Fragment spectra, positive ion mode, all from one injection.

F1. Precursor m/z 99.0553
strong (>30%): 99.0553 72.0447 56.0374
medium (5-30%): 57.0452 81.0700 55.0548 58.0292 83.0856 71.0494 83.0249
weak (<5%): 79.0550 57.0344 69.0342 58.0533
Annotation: Composition C4H7N2O+; not identified further. tR 0.0 min.
Peak formulas, by exact mass: m/z 57.0344 C3H5O+; m/z 57.0452 C2H5N2+; m/z 58.0292 C2H4NO+; m/z 72.0447 C3H6NO+; m/z 83.0249 C3H3N2O+; m/z 99.0553 precursor
Possible structures for C4H7N2O [M]+ (probability): 4,5-dimethyl-1,2,4-oxadiazol-4-ium, Cc1onc[n+]1C 0.12; 3,5-dimethyloxadiazol-3-ium, Cc1c[n+](C)no1 0.10; 3,5-dimethyl-1,3,4-oxadiazol-3-ium, Cc1n[n+](C)co1 0.06; 2,3-dimethyl-1,3,4-oxadiazol-3-ium, Cc1ocn[n+]1C 0.05; Cc1nc[n+](C)o1 (in silico) 0.03; other 0.64

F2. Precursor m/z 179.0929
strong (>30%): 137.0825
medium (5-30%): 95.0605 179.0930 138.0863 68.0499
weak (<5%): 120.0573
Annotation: Composition C8H11N4O+; not identified further. tR 0.0 min.
Peak formulas, by exact mass: m/z 68.0499 C4H6N+; m/z 95.0605 C5H7N2+; m/z 137.0825 C6H9N4+; m/z 179.0930 precursor

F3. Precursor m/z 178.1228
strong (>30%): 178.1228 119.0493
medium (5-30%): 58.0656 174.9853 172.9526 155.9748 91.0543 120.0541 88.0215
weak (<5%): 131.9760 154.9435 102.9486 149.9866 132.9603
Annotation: Composition C11H16NO+; not identified further. tR 0.2 min.
Peak formulas, by exact mass: m/z 58.0656 C3H8N+; m/z 91.0543 C7H7+; m/z 119.0493 C8H7O+; m/z 178.1228 precursor
Possible structures for C11H16NO [M]+ (probability): (2-formylphenyl)methyl-trimethylazanium, C[N+](C)(C)Cc1ccccc1C=O 0.28; (3-formylphenyl)methyl-trimethylazanium, C[N+](C)(C)Cc1cccc(C=O)c1 0.22; trimethyl(phenacyl)azanium, C[N+](C)(C)CC(=O)c1ccccc1 0.10; other 0.40

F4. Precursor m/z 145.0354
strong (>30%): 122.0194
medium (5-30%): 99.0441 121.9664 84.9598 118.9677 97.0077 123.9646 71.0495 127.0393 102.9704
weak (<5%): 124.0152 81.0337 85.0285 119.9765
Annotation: Unknown. tR 0.2 min.

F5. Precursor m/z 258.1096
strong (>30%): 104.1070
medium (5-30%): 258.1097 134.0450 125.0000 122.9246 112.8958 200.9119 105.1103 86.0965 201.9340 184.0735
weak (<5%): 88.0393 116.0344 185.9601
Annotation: [M]+ of C8H21NO6P. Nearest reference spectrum Glycero-3-phosphocholine, C[N+](C)(C)CCOP(=O)(O)OCC(O)CO; the fit is partial, so an isomer is as likely. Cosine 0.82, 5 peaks. tR 0.3 min.
Peak formulas, by exact mass: m/z 86.0965 C5H12N+; m/z 104.1070 C5H14NO+; m/z 125.0000 C2H6O4P+; m/z 184.0735 C5H15NO4P+; m/z 258.1097 precursor

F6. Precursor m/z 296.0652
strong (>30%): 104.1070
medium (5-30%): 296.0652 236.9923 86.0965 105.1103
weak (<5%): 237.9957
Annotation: [M+K]+ of C8H20NO6P: Glycero-3-phosphocholine, C[N+](C)(C)CCOP(=O)([O-])OCC(O)CO. tR 0.3 min.
Peak formulas, by exact mass: m/z 86.0965 C5H12N+; m/z 104.1070 C5H14NO+ choline; m/z 236.9923 C5H11KO6P+ from *CCOP(=O)([O-])OCC(O)CO; m/z 296.0652 precursor
Possible structures for C8H20NO6P [M+K]+ (probability): Glycero-3-phosphocholine, C[N+](C)(C)CCOP(=O)([O-])OCC(O)CO 0.95; other 0.05

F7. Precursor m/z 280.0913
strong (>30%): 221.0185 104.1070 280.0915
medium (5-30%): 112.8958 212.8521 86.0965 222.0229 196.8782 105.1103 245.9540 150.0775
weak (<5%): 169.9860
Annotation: [M+Na]+ of C8H20NO6P: Glycero-3-phosphocholine, C[N+](C)(C)CCOP(=O)([O-])OCC(O)CO. Likely class: Glycerophospholipids. tR 0.3 min.
Peak formulas, by exact mass: m/z 86.0965 C5H12N+; m/z 104.1070 C5H14NO+ choline; m/z 221.0185 C5H11NaO6P+ from *CCOP(=O)([O-])OCC(O)CO; m/z 280.0915 precursor
Possible structures for C8H20NO6P [M+Na]+ (probability): Glycero-3-phosphocholine, C[N+](C)(C)CCOP(=O)([O-])OCC(O)CO 0.92; other 0.08

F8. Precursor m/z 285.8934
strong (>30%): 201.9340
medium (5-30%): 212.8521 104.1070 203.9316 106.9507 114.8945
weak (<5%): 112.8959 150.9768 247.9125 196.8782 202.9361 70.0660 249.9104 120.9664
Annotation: Not annotated. tR 0.3 min.

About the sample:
Sample origin: Mus musculus
Instrument: Q-Exactive
Preparation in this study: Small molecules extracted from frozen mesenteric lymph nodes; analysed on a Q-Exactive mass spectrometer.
Sample: medium: high-fat diet; treatment: room air control; latitude and longitude as deposited: 32.84 N, 117.26 W; time: 8 weeks; genotype: LDLR knockout; material: mesenteric lymph node
Study: Mouse Mesenteric Lymph Node Metabolites
Tags: Mouse, Lymph Node
